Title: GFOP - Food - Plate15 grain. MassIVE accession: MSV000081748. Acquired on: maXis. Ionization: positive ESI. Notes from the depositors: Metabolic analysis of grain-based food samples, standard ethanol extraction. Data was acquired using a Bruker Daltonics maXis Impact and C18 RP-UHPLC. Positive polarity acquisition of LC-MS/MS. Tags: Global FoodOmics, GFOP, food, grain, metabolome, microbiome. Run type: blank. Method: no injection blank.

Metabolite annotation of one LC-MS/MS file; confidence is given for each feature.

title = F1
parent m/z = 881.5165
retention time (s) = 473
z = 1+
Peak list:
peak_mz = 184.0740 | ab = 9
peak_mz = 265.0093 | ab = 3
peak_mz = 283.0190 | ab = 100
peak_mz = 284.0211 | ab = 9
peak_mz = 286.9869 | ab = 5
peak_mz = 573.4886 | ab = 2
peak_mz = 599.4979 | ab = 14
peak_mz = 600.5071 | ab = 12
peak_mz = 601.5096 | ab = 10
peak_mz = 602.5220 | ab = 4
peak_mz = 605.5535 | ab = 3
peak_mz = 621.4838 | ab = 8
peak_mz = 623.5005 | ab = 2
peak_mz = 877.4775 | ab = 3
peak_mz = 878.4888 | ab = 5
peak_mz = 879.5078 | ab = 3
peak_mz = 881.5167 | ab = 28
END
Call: C45H79NaO13P+; most likely C45H79O13P as [M+Na]+. No structure assigned. Class: Glycerophospholipids.

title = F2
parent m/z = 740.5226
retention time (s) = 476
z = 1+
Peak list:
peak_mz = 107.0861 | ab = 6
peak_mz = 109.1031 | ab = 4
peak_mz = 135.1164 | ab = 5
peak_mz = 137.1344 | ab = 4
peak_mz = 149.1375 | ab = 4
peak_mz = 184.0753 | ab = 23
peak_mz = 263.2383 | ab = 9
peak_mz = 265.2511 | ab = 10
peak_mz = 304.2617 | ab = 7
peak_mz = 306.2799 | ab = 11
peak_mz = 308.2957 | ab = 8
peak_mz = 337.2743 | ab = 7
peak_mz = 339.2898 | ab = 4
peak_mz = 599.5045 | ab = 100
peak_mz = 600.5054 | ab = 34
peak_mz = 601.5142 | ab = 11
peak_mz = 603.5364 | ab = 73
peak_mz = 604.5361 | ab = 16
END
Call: Fragments: 603.5364 C39H71O4+, 599.5045 C39H67O4+, 306.2799 C20H36NO+. The ion is C41H75NO8P+. Class: Glycerophospholipids.

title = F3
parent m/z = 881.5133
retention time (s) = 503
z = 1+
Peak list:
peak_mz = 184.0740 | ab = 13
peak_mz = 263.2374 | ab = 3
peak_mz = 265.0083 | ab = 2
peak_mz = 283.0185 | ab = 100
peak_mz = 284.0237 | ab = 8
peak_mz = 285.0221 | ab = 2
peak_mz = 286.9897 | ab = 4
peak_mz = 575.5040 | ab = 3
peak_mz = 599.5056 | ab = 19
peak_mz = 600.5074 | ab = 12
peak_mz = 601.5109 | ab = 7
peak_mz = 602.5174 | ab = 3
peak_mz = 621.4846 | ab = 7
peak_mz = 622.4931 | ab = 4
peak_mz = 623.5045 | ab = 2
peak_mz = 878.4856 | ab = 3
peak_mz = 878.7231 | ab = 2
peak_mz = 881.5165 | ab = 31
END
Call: Main product ions: 599.5056 C39H67O4+, 283.0185 C6H13NaO9P+. C45H79NaO13P+; most likely C45H79O13P as [M+Na]+. No structure assigned. Class: Glycerophospholipids.

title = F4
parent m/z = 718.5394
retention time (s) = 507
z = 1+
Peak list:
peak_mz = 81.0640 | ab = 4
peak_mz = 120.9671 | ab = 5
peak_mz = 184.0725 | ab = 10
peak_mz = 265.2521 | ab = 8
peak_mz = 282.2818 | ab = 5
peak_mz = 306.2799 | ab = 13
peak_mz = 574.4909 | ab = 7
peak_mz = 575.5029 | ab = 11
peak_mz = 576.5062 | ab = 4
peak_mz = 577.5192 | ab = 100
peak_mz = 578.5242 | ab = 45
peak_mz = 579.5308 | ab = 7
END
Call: Main product ions: 577.5192 C37H69O4+, 306.2799 C20H36NO+. The ion is C39H77NO8P+. Class: Glycerophospholipids.

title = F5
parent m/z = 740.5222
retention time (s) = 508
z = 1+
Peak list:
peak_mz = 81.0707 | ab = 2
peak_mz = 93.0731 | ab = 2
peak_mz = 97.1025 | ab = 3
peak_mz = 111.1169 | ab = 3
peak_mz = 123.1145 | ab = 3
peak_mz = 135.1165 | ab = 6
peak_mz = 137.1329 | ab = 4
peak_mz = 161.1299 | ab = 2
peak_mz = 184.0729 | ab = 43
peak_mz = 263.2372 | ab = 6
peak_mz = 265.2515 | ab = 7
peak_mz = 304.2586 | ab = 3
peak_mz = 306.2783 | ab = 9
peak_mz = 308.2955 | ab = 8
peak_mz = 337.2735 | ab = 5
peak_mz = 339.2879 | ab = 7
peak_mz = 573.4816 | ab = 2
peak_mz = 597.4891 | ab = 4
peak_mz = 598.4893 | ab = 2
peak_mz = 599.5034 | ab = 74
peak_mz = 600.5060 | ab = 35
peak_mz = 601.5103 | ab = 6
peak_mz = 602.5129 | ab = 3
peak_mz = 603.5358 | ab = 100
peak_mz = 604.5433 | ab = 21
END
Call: The ion is C39H76NNaO8P+. Class: Glycerophospholipids. This ion alone may not settle the call.

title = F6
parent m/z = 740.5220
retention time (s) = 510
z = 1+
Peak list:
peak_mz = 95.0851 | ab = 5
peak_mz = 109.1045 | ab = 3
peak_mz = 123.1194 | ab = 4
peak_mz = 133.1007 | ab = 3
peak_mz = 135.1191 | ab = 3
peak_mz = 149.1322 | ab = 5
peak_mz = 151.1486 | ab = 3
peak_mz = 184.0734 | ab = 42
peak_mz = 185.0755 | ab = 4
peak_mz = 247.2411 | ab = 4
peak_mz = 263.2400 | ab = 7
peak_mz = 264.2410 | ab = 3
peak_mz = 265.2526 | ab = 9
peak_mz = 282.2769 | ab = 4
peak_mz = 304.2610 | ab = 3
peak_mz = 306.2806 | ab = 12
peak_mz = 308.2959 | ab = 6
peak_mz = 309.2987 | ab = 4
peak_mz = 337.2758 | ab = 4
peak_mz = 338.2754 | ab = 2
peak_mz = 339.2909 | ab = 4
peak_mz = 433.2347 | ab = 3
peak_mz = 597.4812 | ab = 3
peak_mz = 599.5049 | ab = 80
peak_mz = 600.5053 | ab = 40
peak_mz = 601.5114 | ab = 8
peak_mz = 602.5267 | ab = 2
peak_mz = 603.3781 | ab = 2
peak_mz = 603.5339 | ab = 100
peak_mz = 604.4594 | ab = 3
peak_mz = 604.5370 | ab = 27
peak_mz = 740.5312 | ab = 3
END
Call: The ion is C39H76NNaO8P+. Class: Glycerophospholipids. This ion alone may not settle the call.

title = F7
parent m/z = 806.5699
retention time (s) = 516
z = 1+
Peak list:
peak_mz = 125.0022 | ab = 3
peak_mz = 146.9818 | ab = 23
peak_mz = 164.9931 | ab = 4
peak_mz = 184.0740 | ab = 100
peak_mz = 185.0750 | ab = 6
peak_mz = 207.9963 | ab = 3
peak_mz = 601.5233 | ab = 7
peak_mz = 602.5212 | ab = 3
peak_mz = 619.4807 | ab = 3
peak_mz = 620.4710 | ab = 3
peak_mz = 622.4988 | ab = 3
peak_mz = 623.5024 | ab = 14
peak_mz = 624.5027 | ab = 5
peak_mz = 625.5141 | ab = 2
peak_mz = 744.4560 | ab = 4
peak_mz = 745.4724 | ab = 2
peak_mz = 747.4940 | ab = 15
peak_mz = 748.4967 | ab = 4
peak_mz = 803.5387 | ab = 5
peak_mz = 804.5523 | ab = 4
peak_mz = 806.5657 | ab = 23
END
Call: C46H81NO8P+; most likely C46H80NO8P as [M+H]+. No structure assigned. Class: Glycerophospholipids.

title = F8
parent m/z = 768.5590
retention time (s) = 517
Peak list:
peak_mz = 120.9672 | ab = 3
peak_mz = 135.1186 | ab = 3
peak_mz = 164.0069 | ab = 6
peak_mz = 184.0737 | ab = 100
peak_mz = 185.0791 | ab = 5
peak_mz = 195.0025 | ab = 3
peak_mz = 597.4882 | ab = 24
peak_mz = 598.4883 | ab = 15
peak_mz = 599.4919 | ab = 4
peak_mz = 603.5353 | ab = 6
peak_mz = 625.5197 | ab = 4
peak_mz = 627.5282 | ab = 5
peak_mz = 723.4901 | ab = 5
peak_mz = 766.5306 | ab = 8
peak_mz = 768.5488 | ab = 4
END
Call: No annotation.

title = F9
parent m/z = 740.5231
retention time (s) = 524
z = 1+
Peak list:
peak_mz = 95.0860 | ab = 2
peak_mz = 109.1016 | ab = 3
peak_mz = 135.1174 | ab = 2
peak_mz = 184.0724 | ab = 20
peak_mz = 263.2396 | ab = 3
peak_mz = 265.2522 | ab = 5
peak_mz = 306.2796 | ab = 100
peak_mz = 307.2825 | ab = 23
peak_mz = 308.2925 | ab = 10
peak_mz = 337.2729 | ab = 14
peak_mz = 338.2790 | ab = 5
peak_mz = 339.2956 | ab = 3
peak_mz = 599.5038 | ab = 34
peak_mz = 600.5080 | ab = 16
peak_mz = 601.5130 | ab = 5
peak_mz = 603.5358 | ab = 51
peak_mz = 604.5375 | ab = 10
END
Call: Assigned ions: 603.5358 C39H71O4+, 599.5038 C39H67O4+, 337.2729 C21H37O3+, 306.2796 C20H36NO+, 265.2522 C18H33O+. The ion is C41H75NO8P+. Class: Glycerophospholipids.

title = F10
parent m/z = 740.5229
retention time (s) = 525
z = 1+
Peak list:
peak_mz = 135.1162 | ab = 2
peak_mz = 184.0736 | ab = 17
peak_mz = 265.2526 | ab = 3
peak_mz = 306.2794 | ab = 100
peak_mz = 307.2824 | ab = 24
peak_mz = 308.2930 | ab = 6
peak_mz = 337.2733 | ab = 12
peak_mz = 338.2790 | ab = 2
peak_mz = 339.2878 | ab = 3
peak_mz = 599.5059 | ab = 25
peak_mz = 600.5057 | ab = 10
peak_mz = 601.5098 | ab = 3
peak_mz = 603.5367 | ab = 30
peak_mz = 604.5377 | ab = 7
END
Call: Fragment formulas: 603.5367 C39H71O4+, 599.5059 C39H67O4+, 306.2794 C20H36NO+. The ion is C41H75NO8P+. Class: Glycerophospholipids.

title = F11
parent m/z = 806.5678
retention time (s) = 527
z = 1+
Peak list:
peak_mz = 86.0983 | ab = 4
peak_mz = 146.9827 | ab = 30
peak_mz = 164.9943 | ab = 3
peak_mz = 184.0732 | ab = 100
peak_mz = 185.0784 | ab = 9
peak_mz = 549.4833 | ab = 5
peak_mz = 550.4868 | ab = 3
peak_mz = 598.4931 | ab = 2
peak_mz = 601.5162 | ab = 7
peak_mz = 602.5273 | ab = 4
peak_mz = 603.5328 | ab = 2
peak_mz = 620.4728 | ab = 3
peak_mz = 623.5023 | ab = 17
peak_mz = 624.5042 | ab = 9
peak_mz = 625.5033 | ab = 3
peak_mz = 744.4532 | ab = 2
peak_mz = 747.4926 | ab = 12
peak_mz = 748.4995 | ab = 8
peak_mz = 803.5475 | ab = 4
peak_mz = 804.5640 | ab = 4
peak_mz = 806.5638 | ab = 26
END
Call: C46H81NO8P+; most likely C46H80NO8P as [M+H]+. No structure assigned. Class: Glycerophospholipids.

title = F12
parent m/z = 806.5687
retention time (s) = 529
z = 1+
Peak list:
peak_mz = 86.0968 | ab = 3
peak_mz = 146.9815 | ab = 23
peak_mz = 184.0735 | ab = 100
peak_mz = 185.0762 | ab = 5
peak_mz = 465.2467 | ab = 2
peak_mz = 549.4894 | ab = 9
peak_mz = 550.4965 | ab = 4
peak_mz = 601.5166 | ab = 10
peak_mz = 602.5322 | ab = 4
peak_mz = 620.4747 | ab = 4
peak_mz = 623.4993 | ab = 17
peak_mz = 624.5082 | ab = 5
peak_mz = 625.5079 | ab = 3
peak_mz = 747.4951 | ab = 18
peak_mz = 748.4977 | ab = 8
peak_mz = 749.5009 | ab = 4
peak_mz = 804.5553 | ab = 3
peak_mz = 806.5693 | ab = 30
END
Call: Fragments: 747.4951 C43H72O8P+, 623.4993 C34H72O7P+, 601.5166 C39H69O4+, 549.4894 C35H65O4+. C46H81NO8P+; most likely C46H80NO8P as [M+H]+. No structure assigned. Class: Glycerophospholipids.
